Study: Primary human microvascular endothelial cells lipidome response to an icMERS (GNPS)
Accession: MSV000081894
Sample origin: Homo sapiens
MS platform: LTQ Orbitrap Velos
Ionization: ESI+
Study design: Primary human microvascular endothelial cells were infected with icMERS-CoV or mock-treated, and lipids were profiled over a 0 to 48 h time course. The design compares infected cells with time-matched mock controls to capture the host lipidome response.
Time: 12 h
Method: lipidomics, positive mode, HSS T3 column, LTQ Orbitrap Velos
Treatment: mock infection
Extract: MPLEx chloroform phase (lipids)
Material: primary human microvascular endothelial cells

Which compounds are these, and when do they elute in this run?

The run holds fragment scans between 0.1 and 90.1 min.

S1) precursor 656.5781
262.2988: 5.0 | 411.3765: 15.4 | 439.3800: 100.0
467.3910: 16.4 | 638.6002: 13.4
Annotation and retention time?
triacylglycerol; TG 36:0; C39H74O6; [M+NH4]+. Retention time: 65.2 min.

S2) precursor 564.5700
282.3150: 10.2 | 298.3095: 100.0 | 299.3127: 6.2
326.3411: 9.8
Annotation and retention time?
The ion is C37H74NO2+. Retention time: 69.3 min.
Peak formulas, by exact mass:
  m/z 326.3411 C21H44NO+
  m/z 298.3095 C19H40NO+
  m/z 282.3150 C19H40N+

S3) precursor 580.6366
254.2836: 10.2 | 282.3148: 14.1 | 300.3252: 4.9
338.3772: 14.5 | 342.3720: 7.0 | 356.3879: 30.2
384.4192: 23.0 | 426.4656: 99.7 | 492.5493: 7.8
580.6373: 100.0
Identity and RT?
The ion is C39H82NO+. Likely class: Organonitrogen compounds. Retention time: 74.6 min.
Peak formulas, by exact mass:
  m/z 580.6373 precursor
  m/z 492.5493 C34H70N+ (C5H12O lost)
  m/z 426.4656 C28H60NO+
  m/z 384.4192 C25H54NO+
  m/z 356.3879 C23H50NO+
  m/z 342.3720 C22H48NO+
  m/z 338.3772 C23H48N+
  m/z 300.3252 C19H42NO+
  m/z 282.3148 C19H40N+
  m/z 254.2836 C17H36N+

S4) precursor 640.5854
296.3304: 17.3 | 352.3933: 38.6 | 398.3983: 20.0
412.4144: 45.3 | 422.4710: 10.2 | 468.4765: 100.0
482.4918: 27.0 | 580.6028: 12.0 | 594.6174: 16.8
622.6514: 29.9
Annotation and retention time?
The ion is C39H78NO5+. Likely class: Glycerolipids. Retention time: 64.6 min.
Peak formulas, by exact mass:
  m/z 482.4918 C31H64NO2+
  m/z 468.4765 C30H62NO2+
  m/z 422.4710 C29H60N+
  m/z 412.4144 C26H54NO2+
  m/z 398.3983 C25H52NO2+
  m/z 352.3933 C24H50N+
  m/z 296.3304 C20H42N+

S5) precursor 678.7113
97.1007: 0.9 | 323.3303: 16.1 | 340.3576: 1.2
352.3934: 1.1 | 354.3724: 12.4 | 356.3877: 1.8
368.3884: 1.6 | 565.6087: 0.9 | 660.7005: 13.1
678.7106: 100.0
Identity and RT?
The ion is C45H92NO2+. Retention time: 70.0 min.
Peak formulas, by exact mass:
  m/z 678.7106 precursor
  m/z 660.7005 C45H90NO+ (H2O lost)
  m/z 368.3884 C24H50NO+
  m/z 356.3877 C23H50NO+
  m/z 354.3724 C23H48NO+
  m/z 352.3934 C24H50N+
  m/z 340.3576 C22H46NO+
  m/z 323.3303 C22H43O+
  m/z 97.1007 C7H13+

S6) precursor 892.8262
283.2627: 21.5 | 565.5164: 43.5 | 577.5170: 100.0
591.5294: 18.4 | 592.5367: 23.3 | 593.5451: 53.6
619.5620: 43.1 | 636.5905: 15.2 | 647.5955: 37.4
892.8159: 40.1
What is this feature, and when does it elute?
Level 3: TG 53:1 | C56H106O6 | [M+NH4]+. Retention time: 72.6 min.
Peak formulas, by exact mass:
  m/z 647.5955 C42H79O4+
  m/z 636.5905 C40H78NO4+
  m/z 619.5620 C40H75O4+
  m/z 577.5170 C37H69O4+
  m/z 565.5164 C36H69O4+
  m/z 283.2627 C18H35O2+

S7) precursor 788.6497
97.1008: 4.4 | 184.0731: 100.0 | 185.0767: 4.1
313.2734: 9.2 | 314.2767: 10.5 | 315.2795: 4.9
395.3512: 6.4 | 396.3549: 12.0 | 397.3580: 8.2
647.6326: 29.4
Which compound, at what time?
The ion is C45H91NO7P+. Likely class: Glycerophospholipids. Retention time: 65.7 min.
Peak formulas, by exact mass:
  m/z 647.6326 C43H83O3+
  m/z 395.3512 C25H47O3+
  m/z 313.2734 C19H37O3+
  m/z 184.0731 C5H15NO4P+
  m/z 97.1008 C7H13+

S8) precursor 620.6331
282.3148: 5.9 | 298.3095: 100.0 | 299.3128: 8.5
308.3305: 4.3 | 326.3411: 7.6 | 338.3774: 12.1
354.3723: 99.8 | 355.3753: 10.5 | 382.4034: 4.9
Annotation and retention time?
The ion is C41H82NO2+. Retention time: 71.6 min.
Peak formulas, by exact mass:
  m/z 382.4034 C25H52NO+
  m/z 354.3723 C23H48NO+
  m/z 338.3774 C23H48N+
  m/z 326.3411 C21H44NO+
  m/z 308.3305 C21H42N+
  m/z 298.3095 C19H40NO+
  m/z 282.3148 C19H40N+

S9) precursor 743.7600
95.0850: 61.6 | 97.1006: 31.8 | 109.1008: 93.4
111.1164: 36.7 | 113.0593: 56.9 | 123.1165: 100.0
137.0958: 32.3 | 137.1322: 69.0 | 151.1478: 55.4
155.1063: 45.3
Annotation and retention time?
Level 4: C51H98O2 | [M+H]+. Retention time: 71.0 min.
Peak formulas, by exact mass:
  m/z 155.1063 C9H15O2+
  m/z 151.1478 C11H19+
  m/z 137.1322 C10H17+
  m/z 137.0958 C9H13O+
  m/z 123.1165 C9H15+
  m/z 113.0593 C6H9O2+
  m/z 111.1164 C8H15+
  m/z 109.1008 C8H13+
  m/z 97.1006 C7H13+
  m/z 95.0850 C7H11+

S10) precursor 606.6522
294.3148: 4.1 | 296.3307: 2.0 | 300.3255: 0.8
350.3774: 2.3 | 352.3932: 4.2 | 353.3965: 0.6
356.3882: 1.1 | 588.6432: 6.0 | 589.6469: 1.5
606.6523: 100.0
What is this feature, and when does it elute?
Ion formula probably C41H84NO+. Retention time: 70.8 min.
Chance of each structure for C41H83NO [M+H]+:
  CCCCCCCCC=CCCCCCCCC[N+](C)([O-])CCCCCCCCCCCCCCCCCCCCCC (in silico) 0.19
  something else 0.81
Peak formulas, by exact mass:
  m/z 606.6523 precursor
  m/z 588.6432 C41H82N+ (H2O lost)
  m/z 356.3882 C23H50NO+
  m/z 352.3932 C24H50N+
  m/z 350.3774 C24H48N+
  m/z 300.3255 C19H42NO+
  m/z 296.3307 C20H42N+
  m/z 294.3148 C20H40N+

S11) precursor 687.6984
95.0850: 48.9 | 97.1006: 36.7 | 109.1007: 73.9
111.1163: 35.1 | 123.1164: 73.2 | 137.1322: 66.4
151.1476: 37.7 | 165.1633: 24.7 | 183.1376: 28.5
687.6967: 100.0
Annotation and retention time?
C47H91O2+ fits the precursor and fragments; [M+H]+ of C47H90O2. Structure not assigned. Retention time: 69.7 min.
Peak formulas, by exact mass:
  m/z 687.6967 precursor
  m/z 183.1376 C11H19O2+
  m/z 165.1633 C12H21+
  m/z 151.1476 C11H19+
  m/z 137.1322 C10H17+
  m/z 123.1164 C9H15+
  m/z 111.1163 C8H15+
  m/z 109.1007 C8H13+
  m/z 97.1006 C7H13+
  m/z 95.0850 C7H11+

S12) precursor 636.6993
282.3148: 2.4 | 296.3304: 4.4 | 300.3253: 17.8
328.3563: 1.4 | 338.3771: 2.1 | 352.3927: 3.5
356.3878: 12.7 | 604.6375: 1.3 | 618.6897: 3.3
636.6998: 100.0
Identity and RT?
Ion formula probably C43H90NO+. Retention time: 71.5 min.
Peak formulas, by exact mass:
  m/z 636.6998 precursor
  m/z 618.6897 C43H88N+ (H2O lost)
  m/z 356.3878 C23H50NO+
  m/z 352.3927 C24H50N+
  m/z 338.3771 C23H48N+
  m/z 328.3563 C21H46NO+
  m/z 300.3253 C19H42NO+
  m/z 296.3304 C20H42N+
  m/z 282.3148 C19H40N+

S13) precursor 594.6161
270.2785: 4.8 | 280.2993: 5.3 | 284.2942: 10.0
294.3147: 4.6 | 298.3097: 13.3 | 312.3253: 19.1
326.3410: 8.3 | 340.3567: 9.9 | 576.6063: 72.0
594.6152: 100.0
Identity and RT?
Ion C39H80NO2+, likely [M+H]+ of C39H79NO2; structure open. Retention time: 65.7 min.
Peak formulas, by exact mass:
  m/z 594.6152 precursor
  m/z 576.6063 C39H78NO+ (H2O lost)
  m/z 340.3567 C22H46NO+
  m/z 326.3410 C21H44NO+
  m/z 312.3253 C20H42NO+
  m/z 298.3097 C19H40NO+
  m/z 294.3147 C20H40N+
  m/z 284.2942 C18H38NO+
  m/z 280.2993 C19H38N+
  m/z 270.2785 C17H36NO+

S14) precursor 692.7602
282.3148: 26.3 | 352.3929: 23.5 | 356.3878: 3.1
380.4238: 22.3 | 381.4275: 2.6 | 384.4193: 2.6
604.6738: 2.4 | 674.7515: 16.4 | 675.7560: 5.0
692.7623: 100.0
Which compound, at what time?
Ion C47H98NO+; neutral C47H97NO, RDBE 0; structure open. Retention time: 75.7 min.
Peak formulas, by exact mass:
  m/z 692.7623 precursor
  m/z 674.7515 C47H96N+ (H2O lost)
  m/z 604.6738 C42H86N+ (C5H12O lost)
  m/z 384.4193 C25H54NO+
  m/z 380.4238 C26H54N+
  m/z 356.3878 C23H50NO+
  m/z 352.3929 C24H50N+
  m/z 282.3148 C19H40N+

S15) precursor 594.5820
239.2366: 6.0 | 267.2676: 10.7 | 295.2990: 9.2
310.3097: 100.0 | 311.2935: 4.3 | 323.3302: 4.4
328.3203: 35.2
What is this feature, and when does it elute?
Ion C38H76NO3+, likely [M+H]+ of C38H75NO3; structure open. Likely class: Fatty Acyls. Retention time: 64.6 min.
Chance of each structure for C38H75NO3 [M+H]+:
  2-(octadecanoylamino)ethyl octadecanoate, CCCCCCCCCCCCCCCCCC(=O)NCCOC(=O)CCCCCCCCCCCCCCCCC 0.18
  N-(2-hydroxyethyl)-N-octadecanoyloctadecanamide, CCCCCCCCCCCCCCCCCC(=O)N(CCO)C(=O)CCCCCCCCCCCCCCCCC 0.03
  something else 0.79
Peak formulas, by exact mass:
  m/z 328.3203 C20H42NO2+
  m/z 323.3302 C22H43O+
  m/z 311.2935 C20H39O2+
  m/z 310.3097 C20H40NO+
  m/z 295.2990 C20H39O+
  m/z 267.2676 C18H35O+
  m/z 239.2366 C16H31O+

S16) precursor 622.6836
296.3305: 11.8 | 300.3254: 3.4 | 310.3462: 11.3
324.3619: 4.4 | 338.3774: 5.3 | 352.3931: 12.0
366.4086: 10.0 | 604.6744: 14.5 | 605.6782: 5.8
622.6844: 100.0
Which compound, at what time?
Ion C42H88NO+, likely [M+H]+ of C42H87NO; structure open. Retention time: 72.9 min.
Peak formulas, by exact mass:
  m/z 622.6844 precursor
  m/z 604.6744 C42H86N+ (H2O lost)
  m/z 366.4086 C25H52N+
  m/z 352.3931 C24H50N+
  m/z 338.3774 C23H48N+
  m/z 324.3619 C22H46N+
  m/z 310.3462 C21H44N+
  m/z 300.3254 C19H42NO+
  m/z 296.3305 C20H42N+

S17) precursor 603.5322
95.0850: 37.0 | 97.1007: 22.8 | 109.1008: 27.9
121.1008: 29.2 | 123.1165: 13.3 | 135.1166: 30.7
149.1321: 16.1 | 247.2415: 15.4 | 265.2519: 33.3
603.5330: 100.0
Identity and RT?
The ion is C39H71O4+. Likely class: Glycerolipids. Retention time: 72.2 min.
Peak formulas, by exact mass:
  m/z 603.5330 precursor
  m/z 265.2519 C18H33O+
  m/z 247.2415 C18H31+
  m/z 149.1321 C11H17+
  m/z 135.1166 C10H15+
  m/z 123.1165 C9H15+
  m/z 121.1008 C9H13+
  m/z 109.1008 C8H13+
  m/z 97.1007 C7H13+
  m/z 95.0850 C7H11+

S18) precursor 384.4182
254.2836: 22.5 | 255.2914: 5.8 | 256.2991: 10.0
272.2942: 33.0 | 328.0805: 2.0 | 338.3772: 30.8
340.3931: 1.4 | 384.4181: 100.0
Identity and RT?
The ion is C25H54NO+. Likely class: Organonitrogen compounds. Retention time: 65.5 min.
Peak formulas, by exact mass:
  m/z 384.4181 precursor
  m/z 340.3931 C23H50N+ (C2H4O lost)
  m/z 338.3772 C23H48N+ (C2H6O lost)
  m/z 272.2942 C17H38NO+
  m/z 256.2991 C17H38N+
  m/z 254.2836 C17H36N+

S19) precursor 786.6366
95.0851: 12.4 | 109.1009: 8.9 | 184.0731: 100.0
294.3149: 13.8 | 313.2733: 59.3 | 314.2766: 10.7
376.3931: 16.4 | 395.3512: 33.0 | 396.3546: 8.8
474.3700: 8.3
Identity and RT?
The ion is C45H89NO7P+. Likely class: Glycerophospholipids. Retention time: 65.4 min.
Peak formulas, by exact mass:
  m/z 474.3700 C26H53NO4P+
  m/z 395.3512 C25H47O3+
  m/z 376.3931 C26H50N+
  m/z 313.2733 C19H37O3+
  m/z 294.3149 C20H40N+
  m/z 184.0731 C5H15NO4P+
  m/z 109.1009 C8H13+
  m/z 95.0851 C7H11+

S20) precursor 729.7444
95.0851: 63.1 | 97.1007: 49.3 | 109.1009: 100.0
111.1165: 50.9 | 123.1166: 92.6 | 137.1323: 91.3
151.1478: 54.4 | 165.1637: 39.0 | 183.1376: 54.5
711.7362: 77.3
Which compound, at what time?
Formula only (level 4): C50H96O2, [M+H]+. Retention time: 70.8 min.
Peak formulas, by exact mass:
  m/z 711.7362 C50H95O+ (H2O lost)
  m/z 183.1376 C11H19O2+
  m/z 165.1637 C12H21+
  m/z 151.1478 C11H19+
  m/z 137.1323 C10H17+
  m/z 123.1166 C9H15+
  m/z 111.1165 C8H15+
  m/z 109.1009 C8H13+
  m/z 97.1007 C7H13+
  m/z 95.0851 C7H11+

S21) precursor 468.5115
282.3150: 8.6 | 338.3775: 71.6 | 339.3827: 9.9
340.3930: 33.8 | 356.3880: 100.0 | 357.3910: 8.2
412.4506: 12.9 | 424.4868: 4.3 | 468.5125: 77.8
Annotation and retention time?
Ion formula probably C31H66NO+. Retention time: 70.9 min.
Peak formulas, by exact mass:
  m/z 468.5125 precursor
  m/z 424.4868 C29H62N+ (C2H4O lost)
  m/z 412.4506 C27H58NO+ (C4H8 lost)
  m/z 356.3880 C23H50NO+
  m/z 340.3930 C23H50N+
  m/z 338.3775 C23H48N+
  m/z 282.3150 C19H40N+

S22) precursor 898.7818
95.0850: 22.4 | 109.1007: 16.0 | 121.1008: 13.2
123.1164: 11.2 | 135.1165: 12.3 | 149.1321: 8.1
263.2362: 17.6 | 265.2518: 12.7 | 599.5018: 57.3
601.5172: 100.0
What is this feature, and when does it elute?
Level 3: TG 54:5 | C57H100O6 | [M+NH4]+. Retention time: 71.0 min.
Peak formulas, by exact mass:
  m/z 601.5172 C39H69O4+
  m/z 599.5018 C39H67O4+
  m/z 265.2518 C18H33O+
  m/z 263.2362 C18H31O+
  m/z 149.1321 C11H17+
  m/z 135.1165 C10H15+
  m/z 123.1164 C9H15+
  m/z 121.1008 C9H13+
  m/z 109.1007 C8H13+
  m/z 95.0850 C7H11+

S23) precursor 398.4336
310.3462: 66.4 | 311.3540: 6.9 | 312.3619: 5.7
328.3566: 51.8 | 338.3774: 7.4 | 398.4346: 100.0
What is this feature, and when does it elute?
The ion is C26H56NO+. Retention time: 67.1 min.
Peak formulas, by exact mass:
  m/z 398.4346 precursor
  m/z 338.3774 C23H48N+ (C3H8O lost)
  m/z 328.3566 C21H46NO+ (C5H10 lost)
  m/z 312.3619 C21H46N+ (C5H10O lost)
  m/z 310.3462 C21H44N+ (C5H12O lost)

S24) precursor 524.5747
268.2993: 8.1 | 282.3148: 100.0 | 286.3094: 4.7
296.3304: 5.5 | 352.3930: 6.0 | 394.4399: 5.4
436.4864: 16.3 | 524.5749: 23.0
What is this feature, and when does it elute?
Ion C35H74NO+, likely [M]+ of C35H74NO; structure open. Likely class: Organonitrogen compounds. Retention time: 72.7 min.
Peak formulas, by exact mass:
  m/z 524.5749 precursor
  m/z 436.4864 C30H62N+ (C5H12O lost)
  m/z 394.4399 C27H56N+
  m/z 352.3930 C24H50N+
  m/z 296.3304 C20H42N+
  m/z 286.3094 C18H40NO+
  m/z 282.3148 C19H40N+
  m/z 268.2993 C18H38N+

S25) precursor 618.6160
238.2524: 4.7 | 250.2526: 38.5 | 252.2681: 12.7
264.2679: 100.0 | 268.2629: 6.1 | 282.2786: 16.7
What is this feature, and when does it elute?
Fragments are those of a ceramide. Mass fits Cer 41:1;O2, C41H81NO3, as [M+H-H2O]+. Retention time: 65.8 min.
Peak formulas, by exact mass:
  m/z 282.2786 C18H36NO+
  m/z 268.2629 C17H34NO+
  m/z 264.2679 C18H34N+
  m/z 252.2681 C17H34N+
  m/z 250.2526 C17H32N+
  m/z 238.2524 C16H32N+

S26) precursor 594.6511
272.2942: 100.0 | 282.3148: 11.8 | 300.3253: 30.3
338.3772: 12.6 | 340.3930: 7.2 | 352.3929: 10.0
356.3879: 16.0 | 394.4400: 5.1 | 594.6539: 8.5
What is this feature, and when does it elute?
The ion is C40H84NO+. Likely class: Organonitrogen compounds. Retention time: 74.1 min.
Peak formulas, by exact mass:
  m/z 594.6539 precursor
  m/z 394.4400 C27H56N+
  m/z 356.3879 C23H50NO+
  m/z 352.3929 C24H50N+
  m/z 340.3930 C23H50N+
  m/z 338.3772 C23H48N+
  m/z 300.3253 C19H42NO+
  m/z 282.3148 C19H40N+
  m/z 272.2942 C17H38NO+

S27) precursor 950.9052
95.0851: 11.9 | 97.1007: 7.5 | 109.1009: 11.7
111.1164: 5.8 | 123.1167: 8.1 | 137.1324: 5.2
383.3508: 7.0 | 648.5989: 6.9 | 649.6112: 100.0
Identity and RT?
Ion formula probably C60H120NO6+. Retention time: 73.7 min.
Peak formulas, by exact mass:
  m/z 649.6112 C42H81O4+
  m/z 383.3508 C24H47O3+
  m/z 137.1324 C10H17+
  m/z 123.1167 C9H15+
  m/z 111.1164 C8H15+
  m/z 109.1009 C8H13+
  m/z 97.1007 C7H13+
  m/z 95.0851 C7H11+

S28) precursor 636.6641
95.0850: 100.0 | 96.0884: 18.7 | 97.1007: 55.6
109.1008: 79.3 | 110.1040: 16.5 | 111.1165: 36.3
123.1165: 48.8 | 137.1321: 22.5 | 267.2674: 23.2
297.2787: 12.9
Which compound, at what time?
The ion is C42H86NO2+. Retention time: 67.6 min.
Peak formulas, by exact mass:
  m/z 297.2787 C19H37O2+
  m/z 267.2674 C18H35O+
  m/z 137.1321 C10H17+
  m/z 123.1165 C9H15+
  m/z 111.1165 C8H15+
  m/z 109.1008 C8H13+
  m/z 97.1007 C7H13+
  m/z 95.0850 C7H11+
